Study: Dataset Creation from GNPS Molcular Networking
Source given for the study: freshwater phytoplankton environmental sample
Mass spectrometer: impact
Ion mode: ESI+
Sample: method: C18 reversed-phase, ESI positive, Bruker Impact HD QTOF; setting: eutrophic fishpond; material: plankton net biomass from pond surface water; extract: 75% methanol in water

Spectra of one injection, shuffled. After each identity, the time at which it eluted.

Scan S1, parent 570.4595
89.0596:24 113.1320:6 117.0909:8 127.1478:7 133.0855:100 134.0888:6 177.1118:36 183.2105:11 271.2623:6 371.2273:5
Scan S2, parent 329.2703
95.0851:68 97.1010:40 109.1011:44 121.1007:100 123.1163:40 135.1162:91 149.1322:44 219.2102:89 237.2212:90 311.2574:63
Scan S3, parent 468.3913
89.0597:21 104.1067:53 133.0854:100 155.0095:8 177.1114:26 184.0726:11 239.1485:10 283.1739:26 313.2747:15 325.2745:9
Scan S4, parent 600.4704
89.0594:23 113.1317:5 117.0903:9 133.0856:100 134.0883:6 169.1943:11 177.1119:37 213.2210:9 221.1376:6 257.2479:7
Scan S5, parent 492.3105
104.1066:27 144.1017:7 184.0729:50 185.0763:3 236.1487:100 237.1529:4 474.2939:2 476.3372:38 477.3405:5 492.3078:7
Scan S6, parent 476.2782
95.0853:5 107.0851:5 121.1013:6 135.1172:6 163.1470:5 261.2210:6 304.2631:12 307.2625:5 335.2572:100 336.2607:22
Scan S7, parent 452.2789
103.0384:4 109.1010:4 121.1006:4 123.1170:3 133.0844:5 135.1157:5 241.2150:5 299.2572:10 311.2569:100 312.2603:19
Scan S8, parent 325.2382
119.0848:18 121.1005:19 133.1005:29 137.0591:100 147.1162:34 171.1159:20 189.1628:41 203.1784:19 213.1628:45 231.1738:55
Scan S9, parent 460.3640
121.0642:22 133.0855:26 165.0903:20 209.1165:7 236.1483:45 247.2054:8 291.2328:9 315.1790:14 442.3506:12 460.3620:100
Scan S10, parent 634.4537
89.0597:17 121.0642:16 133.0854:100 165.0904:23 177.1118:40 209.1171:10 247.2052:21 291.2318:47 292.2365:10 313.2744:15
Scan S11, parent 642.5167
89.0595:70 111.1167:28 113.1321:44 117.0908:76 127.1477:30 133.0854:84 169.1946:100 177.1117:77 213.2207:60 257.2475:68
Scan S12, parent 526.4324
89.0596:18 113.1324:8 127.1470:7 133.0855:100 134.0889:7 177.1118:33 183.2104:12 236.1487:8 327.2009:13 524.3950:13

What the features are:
S1 (570.4595): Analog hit: Polidocanol | CCCCCCCCCCCCOCCOCCOCCOCCOCCOCCOCCOCCOCCO | [M+NH4]+ | delta -30.0106 | -CH2O. Formula C29H60O9, [M+NH4]+. Treat the relationship as a lead only. Observed at 25.19 min.
Fragment ions: m/z 89.0596 C4H9O2+; m/z 113.1320 C8H17+; m/z 117.0909 C6H13O2+; m/z 127.1478 C9H19+; m/z 177.1118 C8H17O4+; m/z 183.2105 C13H27+; m/z 271.2623 C17H35O2+; m/z 371.2273 C16H35O9+
S2 (329.2703): Likely formula C19H36O4 ([M+H]+, ion C19H37O4+). Likely class: Glycerolipids. Observed at 24.06 min.
Fragment ions: m/z 95.0851 C7H11+; m/z 97.1010 C7H13+; m/z 109.1011 C8H13+; m/z 121.1007 C9H13+; m/z 123.1163 C9H15+; m/z 135.1162 C10H15+; m/z 149.1322 C11H17+; m/z 219.2102 C16H27+; m/z 237.2212 C16H29O+ loss of C3H8O3; m/z 311.2574 C19H35O3+ loss of H2O
S3 (468.3913): Composition C24H54NO7+; not identified further. Observed at 24.59 min.
Fragment ions: m/z 239.1485 C10H23O6+; m/z 283.1739 C12H27O7+
S4 (600.4704): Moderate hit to Polidocanol, O(CCOCCOCCO)CCOCCOCCOCCOCCOCCOCCCCCCCCCCCC; C30H62O10 as [M+NH4]+. The formula is firmer than the structure. Chain, branch and double-bond positions are not determined. Observed at 24.72 min.
Fragment ions: m/z 89.0594 C4H9O2+; m/z 113.1317 C8H17+; m/z 117.0903 C6H13O2+; m/z 169.1943 C12H25+; m/z 177.1119 C8H17O4+; m/z 213.2210 C14H29O+; m/z 221.1376 C10H21O5+; m/z 257.2479 C16H33O2+
S5 (492.3105): Lipid: LPC 16:2 (C24H46NO7P, [M+H]+). The chain is known only by its carbons and double bonds. Observed at 23.19 min.
Fragment ions: m/z 104.1066 C5H14NO+; m/z 144.1017 C7H14NO2+; m/z 184.0729 C5H15NO4P+; m/z 492.3078 C24H47NO7P+ precursor
S6 (476.2782): Fragments are those of a lysophosphatidylethanolamine. Mass fits LPE 18:3, C23H42NO7P, as [M+H]+. Observed at 23.80 min.
Fragment ions: m/z 95.0853 C7H11+; m/z 107.0851 C8H11+; m/z 121.1013 C9H13+; m/z 135.1172 C10H15+; m/z 163.1470 C12H19+; m/z 261.2210 C18H29O+; m/z 304.2631 C20H34NO+; m/z 307.2625 C20H35O2+; m/z 335.2572 C21H35O3+
S7 (452.2789): Fragments are those of a lysophosphatidylethanolamine. Mass fits LPE 16:1, C21H42NO7P, as [M+H]+. Observed at 23.69 min.
Fragment ions: m/z 109.1010 C8H13+; m/z 121.1006 C9H13+; m/z 135.1157 C10H15+; m/z 241.2150 C15H29O2+; m/z 299.2572 C18H35O3+; m/z 311.2569 C19H35O3+
S8 (325.2382): Ion C19H33O4+; neutral C19H32O4, RDBE 4; structure open. Observed at 22.99 min.
Fragment ions: m/z 119.0848 C9H11+; m/z 121.1005 C9H13+; m/z 137.0591 C8H9O2+; m/z 147.1162 C11H15+; m/z 171.1159 C13H15+; m/z 189.1628 C14H21+; m/z 203.1784 C15H23+; m/z 213.1628 C16H21+; m/z 231.1738 C16H23O+ loss of C3H10O3
S9 (460.3640): [M+H]+ of LDGTS 15:0, C25H49NO6 (rule-based lipid annotation). Observed at 24.19 min.
Fragment ions: m/z 121.0642 C8H9O+; m/z 165.0903 C10H13O2+; m/z 209.1165 C12H17O3+; m/z 236.1483 C10H22NO5+; m/z 247.2054 C17H27O+; m/z 442.3506 C25H48NO5+ loss of H2O; m/z 460.3620 C25H50NO6+ precursor
S10 (634.4537): Level 3: C33H60O10 | [M+NH4]+ | Nonoxynol-9 or isomer | C(CCCCCCC)Cc1ccc(OCCOCCOCCOCCOCCOCCOCCOCCOCCO)cc1. Observed at 24.37 min.
Fragment ions: m/z 89.0597 C4H9O2+; m/z 121.0642 C8H9O+; m/z 165.0904 C10H13O2+; m/z 177.1118 C8H17O4+; m/z 209.1171 C12H17O3+; m/z 247.2052 C17H27O+; m/z 291.2318 C19H31O2+
S11 (642.5167): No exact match. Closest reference: Polidocanol, CCCCCCCCCCCCOCCOCCOCCOCCOCCOCCOCCOCCOCCO ([M+NH4]+ 600.4681), shifted by +42.0470 (+C3H6). Likely C33H68O10, observed as [M+NH4]+. The scaffold is a hypothesis. Observed at 25.48 min.
Fragment ions: m/z 89.0595 C4H9O2+; m/z 111.1167 C8H15+; m/z 113.1321 C8H17+; m/z 117.0908 C6H13O2+; m/z 127.1477 C9H19+; m/z 169.1946 C12H25+; m/z 177.1117 C8H17O4+; m/z 213.2207 C14H29O+; m/z 257.2475 C16H33O2+
S12 (526.4324): Likely formula C27H56O8 ([M+NH4]+, ion C27H60NO8+). Observed at 24.88 min.
Possible structures for C27H56O8 [M+NH4]+ (probability): CCCCCCCCCCCCCOCCOCCOCCOCCOCCOCCOCCO 0.17; CCCCCCCCCCCC(C)OCCOCCOCCOCCOCCOCCOCCO (in silico) 0.09; something else 0.74
Fragment ions: m/z 113.1324 C8H17+; m/z 127.1470 C9H19+; m/z 183.2104 C13H27+; m/z 236.1487 C10H22NO5+; m/z 327.2009 C14H31O8+
